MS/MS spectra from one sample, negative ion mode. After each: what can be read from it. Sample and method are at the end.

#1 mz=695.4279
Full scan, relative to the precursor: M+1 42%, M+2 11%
Major [above 40% of base peak]:
277.1808 [C17H25O3- (*OC(=O)CCc1cc(C(C)(C)C)c(O)c(C(C)(C)C)c1)]
Moderate [10-40%]:
417.2393 [C23H33N2O5-], 59.0136 [C2H3O2- acetate or sugar cross-ring ion]
Minor [below 10%]:
205.1595 [C14H21O- (*c1cc(C(C)(C)C)c(O)c(C(C)(C)C)c1)], 233.1909 [C16H25O- (*CCc1cc(C(C)(C)C)c(O)c(C(C)(C)C)c1)], 695.4271 [precursor]
Identity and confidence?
Level 2: Antioxidant 697 | C40H60N2O8 | [M-H]- | O=C(CCc1cc(C(C)(C)C)c(O)c(C(C)(C)C)c1)OCCNC(=O)C(=O)NCCOC(=O)CCc1cc(C(C)(C)C)c(O)c(C(C)(C)C)c1. RT 677 s. Energy setting: 35.

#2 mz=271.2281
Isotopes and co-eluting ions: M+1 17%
Major [above 40% of base peak]:
271.2277 [precursor], 225.2220 [C15H29O- (loss of CH2O2)]
Minor [below 10%]:
149.9852, 223.2063 [C15H27O- (loss of CH4O2)], 150.0082, 149.9615, 149.9767, 149.9925, 149.9687, 150.0008, 202.1465, 229.9734, 79.9026, 178.2050, 55.0136, 103.9722, 135.0496
Which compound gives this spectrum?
The ion is C16H31O3-. RT 686 s. Energy setting: 35.

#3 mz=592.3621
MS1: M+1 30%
Major [above 40% of base peak]:
307.2640 [C20H35O2-]
Moderate [10-40%]:
532.3405 [C27H51NO7P- (loss of C2H4O2)], 224.0690 [C7H15NO5P-]
Minor [below 10%]:
78.9587 [O3P-], 152.9955, 168.0428
Identity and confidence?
Lipid: LPC 20:2 (C28H54NO7P, [M+HCOO]-). Double-bond position and branching are not determined. RT 695 s. Energy setting: 35.

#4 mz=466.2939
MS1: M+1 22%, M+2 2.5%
Major [above 40% of base peak]:
269.2484 [C17H33O2-]
Moderate [10-40%]:
466.2937 [precursor], 78.9587 [O3P-]
Minor [below 10%]:
196.0377 [C5H11NO5P-], 140.0115 [C2H7NO4P-], 270.2519, 214.0483
Best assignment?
Level 3: LPE 17:0 | C22H46NO7P | [M-H]-. Branching and the place of the chain on the backbone are not determined. RT 696 s. Energy setting: 35.

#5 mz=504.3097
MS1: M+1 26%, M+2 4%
Major [above 40% of base peak]:
307.2640 [C20H35O2-]
Moderate [10-40%]:
78.9587 [O3P-], 436.2829 [C21H43NO6P- (loss of C4H4O)], 196.0377 [C5H11NO5P-], 504.3090 [precursor], 140.0115 [C2H7NO4P-]
Minor [below 10%]:
239.2376 [C16H31O-], 214.0485, 152.9958, 308.2675
Which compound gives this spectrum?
Fragments are those of a lysophosphatidylethanolamine. Mass fits LPE 20:2, C25H48NO7P, as [M-H]-. The chain is known only by its carbons and double bonds. RT 697 s. Energy setting: 35.

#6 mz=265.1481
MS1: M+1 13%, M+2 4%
Major [above 40% of base peak]:
96.9598 [HO4S-], 265.1476 [precursor]
Minor [below 10%]:
78.9587, 79.9571
What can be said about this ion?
Dodecyl sulfate, CCCCCCCCCCCCOS(=O)(=O)O or a close isomer (C12H26O4S, [M-H]-). RT 707 s. Energy setting: 35.
Candidates for C12H26O4S [M-H]-, with the chance of each: Dodecyl sulfate, CCCCCCCCCCCCOS(=O)(=O)O, p=91%; none of these, p=9%

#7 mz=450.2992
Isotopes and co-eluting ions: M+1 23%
Major [above 40% of base peak]:
78.9587 [O3P-], 450.2987 [precursor]
Moderate [10-40%]:
196.0377 [C5H11NO5P-], 140.0115 [C2H7NO4P-], 253.2534 [C17H33O-]
Minor [below 10%]:
282.2518, 152.9954 [C3H6O5P-], 281.2481, 122.0011, 389.2459, 283.2643, 251.2378
Identity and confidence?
The ion is C22H45NO6P-. RT 708 s. Energy setting: 35.

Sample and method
Species: Homo sapiens
MS platform: Thermo Fusion Tribrid Orbitrap
Material: colon biopsy
Treatment: none (non-IBD control)
Clinical group: non-IBD control
This injection: factor: Control; sample source: Biopsy; chromatography: Reversed phase; ACQUITY UPLC CSH C18 (100 x 1 mm, 1.7 um)
Project: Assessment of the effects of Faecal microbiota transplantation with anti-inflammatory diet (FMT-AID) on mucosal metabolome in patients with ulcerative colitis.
